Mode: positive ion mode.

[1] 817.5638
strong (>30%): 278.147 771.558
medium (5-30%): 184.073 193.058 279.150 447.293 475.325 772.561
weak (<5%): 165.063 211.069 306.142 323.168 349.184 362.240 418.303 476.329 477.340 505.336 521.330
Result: Unknown. It comes off at 496 s.

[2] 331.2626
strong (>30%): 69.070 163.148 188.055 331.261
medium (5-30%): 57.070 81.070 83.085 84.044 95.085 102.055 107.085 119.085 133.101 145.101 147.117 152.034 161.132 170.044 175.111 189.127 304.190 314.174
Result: Composition C22H35O2+; not identified further. It comes off at 503 s.
Fragment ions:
57.070 C4H9+
69.070 C5H9+
81.070 C6H9+
83.085 C6H11+
95.085 C7H11+
107.085 C8H11+
119.085 C9H11+
133.101 C10H13+
145.101 C11H13+
147.117 C11H15+
161.132 C12H17+
163.148 C12H19+
175.111 C12H15O+
189.127 C13H17O+
331.261 C22H35O2+ (precursor)

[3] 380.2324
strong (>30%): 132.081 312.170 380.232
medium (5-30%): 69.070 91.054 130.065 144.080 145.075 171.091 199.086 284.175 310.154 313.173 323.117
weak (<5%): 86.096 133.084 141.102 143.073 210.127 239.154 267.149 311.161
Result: Ion C23H30N3O2+, likely [M+H]+ of C23H29N3O2; structure open. It comes off at 504 s.
Fragment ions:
69.070 C5H9+
86.096 C5H12N+
91.054 C7H7+
130.065 C9H8N+
132.081 C9H10N+
144.080 C10H10N+
145.075 C9H9N2+
171.091 C11H11N2+
199.086 C12H11N2O+
284.175 C17H22N3O+ (C6H8O lost)
310.154 C18H20N3O2+ (C5H10 lost)
312.170 C18H22N3O2+ (C5H8 lost)
380.232 C23H30N3O2+ (precursor)

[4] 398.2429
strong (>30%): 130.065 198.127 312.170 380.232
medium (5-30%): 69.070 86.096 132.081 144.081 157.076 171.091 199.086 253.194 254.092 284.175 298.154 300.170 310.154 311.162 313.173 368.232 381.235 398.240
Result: Composition C23H32N3O3+; not identified further. It comes off at 504 s.
Fragment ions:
69.070 C5H9+
86.096 C5H12N+
130.065 C9H8N+
132.081 C9H10N+
144.081 C10H10N+
157.076 C10H9N2+
171.091 C11H11N2+
198.127 C14H16N+
199.086 C12H11N2O+
253.194 C19H25+
254.092 C14H12N3O2+
284.175 C17H22N3O+
298.154 C17H20N3O2+
300.170 C17H22N3O2+ (C6H10O lost)
310.154 C18H20N3O2+ (C5H12O lost)
311.162 C18H21N3O2+•
312.170 C18H22N3O2+ (C5H10O lost)
368.232 C22H30N3O2+ (CH2O lost)
380.232 C23H30N3O2+ (H2O lost)
398.240 C23H32N3O3+ (precursor)

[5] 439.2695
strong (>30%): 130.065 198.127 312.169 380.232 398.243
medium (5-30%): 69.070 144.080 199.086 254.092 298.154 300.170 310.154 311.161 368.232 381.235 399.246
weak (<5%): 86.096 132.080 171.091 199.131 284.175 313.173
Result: Composition C25H35N4O3+; not identified further. Class: Indoles and derivatives. It comes off at 505 s.
Fragment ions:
69.070 C5H9+
130.065 C9H8N+
144.080 C10H10N+
171.091 C11H11N2+
198.127 C14H16N+
199.086 C12H11N2O+
254.092 C14H12N3O2+
284.175 C17H22N3O+
298.154 C17H20N3O2+
300.170 C17H22N3O2+
310.154 C18H20N3O2+
311.161 C18H21N3O2+•
312.169 C18H22N3O2+
368.232 C22H30N3O2+ (C3H5NO lost)
380.232 C23H30N3O2+ (C2H5NO lost)
398.243 C23H32N3O3+ (C2H3N lost)

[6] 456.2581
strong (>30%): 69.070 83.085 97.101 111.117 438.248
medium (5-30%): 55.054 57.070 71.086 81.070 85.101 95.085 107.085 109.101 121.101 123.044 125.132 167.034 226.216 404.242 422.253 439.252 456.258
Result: Composition C23H38NO8+; not identified further. It comes off at 508 s.
Fragment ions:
55.054 C4H7+
57.070 C4H9+
69.070 C5H9+
71.086 C5H11+
81.070 C6H9+
83.085 C6H11+
85.101 C6H13+
95.085 C7H11+
97.101 C7H13+
107.085 C8H11+
109.101 C8H13+
111.117 C8H15+
121.101 C9H13+
123.044 C7H7O2+
125.132 C9H17+
167.034 C8H7O4+
226.216 C14H28NO+
438.248 C23H36NO7+ (H2O lost)
456.258 C23H38NO8+ (precursor)

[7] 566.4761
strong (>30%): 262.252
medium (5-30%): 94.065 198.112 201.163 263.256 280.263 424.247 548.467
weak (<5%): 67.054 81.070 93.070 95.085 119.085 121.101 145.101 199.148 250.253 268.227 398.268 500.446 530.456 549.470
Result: Tentative composition C34H64NO5+. It comes off at 511 s.
Fragment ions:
94.065 C6H8N+
198.112 C10H16NO3+
199.148 C15H19+
201.163 C15H21+
250.253 C17H32N+
262.252 C18H32N+
280.263 C18H34NO+
500.446 C33H58NO2+ (CH6O3 lost)
530.456 C34H60NO3+ (2 H2O lost)
548.467 C34H62NO4+ (H2O lost)

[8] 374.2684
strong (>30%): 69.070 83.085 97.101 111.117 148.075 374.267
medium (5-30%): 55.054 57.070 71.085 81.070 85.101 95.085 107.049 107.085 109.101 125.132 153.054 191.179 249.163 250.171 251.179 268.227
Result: Composition C23H36NO3+; not identified further. It comes off at 514 s.
Fragment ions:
55.054 C4H7+
57.070 C4H9+
69.070 C5H9+
71.085 C5H11+
81.070 C6H9+
83.085 C6H11+
85.101 C6H13+
95.085 C7H11+
97.101 C7H13+
107.049 C7H7O+
107.085 C8H11+
109.101 C8H13+
111.117 C8H15+
125.132 C9H17+
148.075 C9H10NO+
153.054 C8H9O3+
191.179 C14H23+
268.227 C16H30NO2+
374.267 C23H36NO3+ (precursor)

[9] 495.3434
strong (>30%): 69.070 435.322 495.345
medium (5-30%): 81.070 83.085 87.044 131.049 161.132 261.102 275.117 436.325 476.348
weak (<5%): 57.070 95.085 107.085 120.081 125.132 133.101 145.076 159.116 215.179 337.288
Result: Ion C30H48NaO4+, likely [M+Na]+ of C30H48O4; structure open. Class: Steroids and steroid derivatives. It comes off at 522 s.
Fragment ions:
57.070 C4H9+
69.070 C5H9+
81.070 C6H9+
83.085 C6H11+
87.044 C4H7O2+
95.085 C7H11+
107.085 C8H11+
125.132 C9H17+
131.049 C9H7O+
133.101 C10H13+
159.116 C12H15+
161.132 C12H17+
215.179 C16H23+
337.288 C25H37+
435.322 C28H44NaO2+ (C2H4O2 lost)
495.345 C30H48NaO4+ (precursor)

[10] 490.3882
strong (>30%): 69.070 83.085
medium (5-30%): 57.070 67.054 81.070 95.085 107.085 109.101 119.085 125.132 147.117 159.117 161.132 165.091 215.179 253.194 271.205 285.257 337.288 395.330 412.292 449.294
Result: Ion C30H52NO4+, likely [M+NH4]+ of C30H48O4; structure open. Class: Steroids and steroid derivatives. It comes off at 522 s.
Fragment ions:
57.070 C4H9+
67.054 C5H7+
69.070 C5H9+
81.070 C6H9+
83.085 C6H11+
95.085 C7H11+
107.085 C8H11+
109.101 C8H13+
119.085 C9H11+
125.132 C9H17+
147.117 C11H15+
159.117 C12H15+
161.132 C12H17+
165.091 C10H13O2+
215.179 C16H23+
253.194 C19H25+
271.205 C19H27O+
285.257 C21H33+
395.330 C28H43O+ (C2H9NO3 lost)

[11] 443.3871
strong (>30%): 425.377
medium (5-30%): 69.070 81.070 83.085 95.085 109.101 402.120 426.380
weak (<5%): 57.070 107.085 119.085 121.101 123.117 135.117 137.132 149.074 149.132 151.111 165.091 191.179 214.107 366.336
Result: Ion C30H51O2+, likely [M+H]+ of C30H50O2; structure open. It comes off at 560 s.
Possible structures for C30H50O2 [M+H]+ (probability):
CERIN, CC1C(=O)C(O)CC2C1(C)CCC1C2(C)CCC2(C)C3CC(C)(C)CCC3(C)CCC12C (0.06)
Dipterocarpol, CC(C)=CCCC(C)(O)C1CCC2(C)C1CCC1C3(C)CCC(=O)C(C)(C)C3CCC12C (0.04)
none of these (0.90)
Fragment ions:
69.070 C5H9+
81.070 C6H9+
83.085 C6H11+
95.085 C7H11+
107.085 C8H11+
109.101 C8H13+
121.101 C9H13+
123.117 C9H15+
137.132 C10H17+
165.091 C10H13O2+
425.377 C30H49O+ (H2O lost)

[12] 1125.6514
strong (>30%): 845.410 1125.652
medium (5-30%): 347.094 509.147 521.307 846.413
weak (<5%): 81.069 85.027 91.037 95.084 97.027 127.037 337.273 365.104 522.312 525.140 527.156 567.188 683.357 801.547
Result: Unknown. It comes off at 560 s.

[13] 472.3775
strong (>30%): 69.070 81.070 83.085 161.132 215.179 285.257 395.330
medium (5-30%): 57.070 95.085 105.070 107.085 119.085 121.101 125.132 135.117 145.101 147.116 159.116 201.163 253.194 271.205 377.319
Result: Composition C30H50NO3+; not identified further. Class: Steroids and steroid derivatives. It comes off at 569 s.
Fragment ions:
57.070 C4H9+
69.070 C5H9+
81.070 C6H9+
83.085 C6H11+
95.085 C7H11+
105.070 C8H9+
107.085 C8H11+
119.085 C9H11+
121.101 C9H13+
125.132 C9H17+
135.117 C10H15+
145.101 C11H13+
147.116 C11H15+
159.116 C12H15+
161.132 C12H17+
201.163 C15H21+
215.179 C16H23+
253.194 C19H25+
271.205 C19H27O+
285.257 C21H33+
377.319 C28H41+ (C2H9NO3 lost)
395.330 C28H43O+ (C2H7NO2 lost)

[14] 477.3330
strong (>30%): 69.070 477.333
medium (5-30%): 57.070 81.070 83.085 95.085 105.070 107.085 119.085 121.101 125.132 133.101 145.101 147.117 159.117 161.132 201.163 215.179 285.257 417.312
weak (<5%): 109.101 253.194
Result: Ion C30H46NaO3+, likely [M+Na]+ of C30H46O3; structure open. It comes off at 570 s.
Possible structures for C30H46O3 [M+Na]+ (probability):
C=C1CCC(O)CC1=CC=C1CCCC2(C)C1CC(OC(C)=O)C2C(C)C=CC(C)C(C)C (0.13)
C=C1C(=CC=C2CCCC3(C)C2CCC3C(C)C=CC(C)C(C)C)CC(OC(C)=O)CC1O (0.05)
none of these (0.82)
Fragment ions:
57.070 C4H9+
69.070 C5H9+
81.070 C6H9+
83.085 C6H11+
95.085 C7H11+
105.070 C8H9+
107.085 C8H11+
109.101 C8H13+
119.085 C9H11+
121.101 C9H13+
125.132 C9H17+
133.101 C10H13+
145.101 C11H13+
147.117 C11H15+
159.117 C12H15+
161.132 C12H17+
201.163 C15H21+
215.179 C16H23+
253.194 C19H25+
285.257 C21H33+
417.312 C28H42NaO+ (C2H4O2 lost)
477.333 C30H46NaO3+ (precursor)

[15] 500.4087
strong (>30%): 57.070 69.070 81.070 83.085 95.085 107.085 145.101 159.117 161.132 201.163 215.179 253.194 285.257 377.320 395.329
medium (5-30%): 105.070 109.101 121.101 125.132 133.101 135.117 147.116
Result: Composition C32H54NO3+; not identified further. It comes off at 570 s.
Fragment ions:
57.070 C4H9+
69.070 C5H9+
81.070 C6H9+
83.085 C6H11+
95.085 C7H11+
105.070 C8H9+
107.085 C8H11+
109.101 C8H13+
121.101 C9H13+
125.132 C9H17+
133.101 C10H13+
135.117 C10H15+
145.101 C11H13+
147.116 C11H15+
159.117 C12H15+
161.132 C12H17+
201.163 C15H21+
215.179 C16H23+
253.194 C19H25+
285.257 C21H33+
395.329 C28H43O+

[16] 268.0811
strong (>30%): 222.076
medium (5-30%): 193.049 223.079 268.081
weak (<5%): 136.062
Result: Ion C12H14NO6+, likely [M+H]+ of C12H13NO6; structure open. It comes off at 584 s.
Fragment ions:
193.049 C10H9O4+ (C2H5NO2 lost)
222.076 C11H12NO4+ (CH2O2 lost)
268.081 C12H14NO6+ (precursor)

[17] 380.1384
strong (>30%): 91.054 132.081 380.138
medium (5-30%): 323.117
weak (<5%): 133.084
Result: Composition C24H18N3O2+; not identified further. Class: Pyrimidodiazepines. It comes off at 584 s.
Fragment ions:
91.054 C7H7+
132.081 C9H10N+
323.117 C22H15N2O+ (C2H3NO lost)
380.138 C24H18N3O2+ (precursor)

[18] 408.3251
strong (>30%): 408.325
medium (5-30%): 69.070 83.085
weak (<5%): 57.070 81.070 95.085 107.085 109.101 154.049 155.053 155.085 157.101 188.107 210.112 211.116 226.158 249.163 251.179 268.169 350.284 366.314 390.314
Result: Tentative composition C28H42NO+. It comes off at 586 s.
Fragment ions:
57.070 C4H9+
69.070 C5H9+
81.070 C6H9+
83.085 C6H11+
95.085 C7H11+
107.085 C8H11+
109.101 C8H13+
155.085 C12H11+
157.101 C12H13+
188.107 C12H14NO+
226.158 C16H20N+
249.163 C19H21+
251.179 C19H23+
268.169 C18H22NO+
350.284 C25H36N+ (C3H6O lost)
366.314 C26H40N+ (C2H2O lost)
390.314 C28H40N+ (H2O lost)
408.325 C28H42NO+ (precursor)

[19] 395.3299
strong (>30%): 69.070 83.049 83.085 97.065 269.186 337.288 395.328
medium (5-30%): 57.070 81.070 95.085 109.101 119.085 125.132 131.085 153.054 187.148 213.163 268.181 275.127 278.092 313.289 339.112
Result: No confident match or formula. It comes off at 600 s.

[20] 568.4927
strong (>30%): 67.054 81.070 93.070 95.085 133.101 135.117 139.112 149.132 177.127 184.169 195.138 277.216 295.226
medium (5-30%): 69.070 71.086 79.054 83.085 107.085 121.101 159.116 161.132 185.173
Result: Tentative composition C34H66NO5+. This ion alone may not settle the call. It comes off at 614 s.
Fragment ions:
67.054 C5H7+
69.070 C5H9+
71.086 C5H11+
79.054 C6H7+
81.070 C6H9+
83.085 C6H11+
93.070 C7H9+
95.085 C7H11+
107.085 C8H11+
121.101 C9H13+
133.101 C10H13+
135.117 C10H15+
139.112 C9H15O+
149.132 C11H17+
159.116 C12H15+
161.132 C12H17+
177.127 C12H17O+
184.169 C11H22NO+
195.138 C12H19O2+
277.216 C18H29O2+
295.226 C18H31O3+

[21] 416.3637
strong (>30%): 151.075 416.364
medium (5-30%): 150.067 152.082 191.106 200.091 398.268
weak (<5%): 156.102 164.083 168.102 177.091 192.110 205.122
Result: No confident match or formula. It comes off at 617 s.

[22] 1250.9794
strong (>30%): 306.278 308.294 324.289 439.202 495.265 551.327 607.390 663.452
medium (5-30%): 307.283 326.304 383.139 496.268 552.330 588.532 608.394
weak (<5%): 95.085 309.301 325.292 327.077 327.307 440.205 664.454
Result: Unknown. It comes off at 681 s.

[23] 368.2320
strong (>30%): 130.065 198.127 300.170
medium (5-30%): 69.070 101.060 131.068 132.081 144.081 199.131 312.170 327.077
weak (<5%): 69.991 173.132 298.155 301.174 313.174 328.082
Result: Ion C22H30N3O2+, likely [M+H]+ of C22H29N3O2; structure open. It comes off at 687 s.
Possible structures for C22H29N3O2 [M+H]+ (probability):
CC(C)=CCC12CC3C(=O)NC(CC(C)C)C(=O)N3C1Nc1ccccc12 (0.11)
Brevicompanine B, C=CC(C)(C)C12CC3C(=O)NC(CC(C)C)C(=O)N3C1Nc1ccccc12 (0.07)
CC(C)=CCn1cc(CC2NC(=O)C(CC(C)C)NC2=O)c2ccccc21 (in silico) (0.05)
CC(C)=CCc1[nH]c2ccccc2c1CC1NC(=O)C(CC(C)C)NC1=O (0.05)
none of these (0.72)
Fragment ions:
69.070 C5H9+
101.060 C5H9O2+
130.065 C9H8N+
132.081 C9H10N+
144.081 C10H10N+
173.132 C13H17+
198.127 C14H16N+
300.170 C17H22N3O2+ (C5H8 lost)
312.170 C18H22N3O2+ (C4H8 lost)

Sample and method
Organism listed for the study: Alternaria
MS platform: Q Exactive
Extract: ethyl acetate
Material: fungal culture extract
Method: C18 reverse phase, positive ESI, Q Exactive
Time: 3 weeks
Data set: Chemical and Genetic Fungal Diversity
